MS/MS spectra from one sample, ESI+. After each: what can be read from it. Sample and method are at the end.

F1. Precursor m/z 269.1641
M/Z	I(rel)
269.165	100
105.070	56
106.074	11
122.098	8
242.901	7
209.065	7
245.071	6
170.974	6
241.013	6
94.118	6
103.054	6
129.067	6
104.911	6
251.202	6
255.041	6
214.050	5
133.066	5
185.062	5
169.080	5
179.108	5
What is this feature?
Ion C17H21N2O+, likely [M+H]+ of C17H20N2O; structure open. Estimated probability 0.92. Elutes at 224 s.
Fragment ions: 269.165 precursor; 133.066 C9H9O+; 122.098 C8H12N+; 105.070 C8H9+; 103.054 C8H7+
Possible structures for C17H20N2O [M+H]+ (probability): 36% 1,3-Diphenethylurea, O=C(NCCc1ccccc1)NCCc1ccccc1; 64% none of these

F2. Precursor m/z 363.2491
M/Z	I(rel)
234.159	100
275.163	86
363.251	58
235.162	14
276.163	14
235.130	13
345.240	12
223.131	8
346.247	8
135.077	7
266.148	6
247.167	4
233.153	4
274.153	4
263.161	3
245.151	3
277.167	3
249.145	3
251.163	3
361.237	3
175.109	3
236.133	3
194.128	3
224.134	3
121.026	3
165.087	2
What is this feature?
Ion C20H36NaO4+, likely [M+Na]+ of C20H36O4; structure open. Estimated probability 0.96. Elutes at 492 s.
Fragment ions: 363.251 precursor; 345.240 C20H34NaO3+ loss of H2O; 275.163 C15H24NaO3+ loss of C5H12O; 247.167 C14H24NaO2+; 235.130 C12H20NaO3+; 233.153 C13H22NaO2+; 135.077 C7H12NaO+

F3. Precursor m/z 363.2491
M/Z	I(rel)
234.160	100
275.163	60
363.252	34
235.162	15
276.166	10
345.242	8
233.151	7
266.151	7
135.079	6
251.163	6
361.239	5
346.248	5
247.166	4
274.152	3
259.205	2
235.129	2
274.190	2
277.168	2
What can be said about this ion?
Ion C20H36NaO4+, likely [M+Na]+ of C20H36O4; structure open. Estimated probability 0.96. Elutes at 490 s.
Fragment ions: 363.252 precursor; 345.242 C20H34NaO3+ loss of H2O; 275.163 C15H24NaO3+ loss of C5H12O; 233.151 C13H22NaO2+

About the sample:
Organism: Cyanobacteria
MS platform: maXis
Preparation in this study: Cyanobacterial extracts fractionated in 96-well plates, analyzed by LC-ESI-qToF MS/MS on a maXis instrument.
Method: LC-ESI-qToF MS/MS, maXis
Title: Cyanobacteria
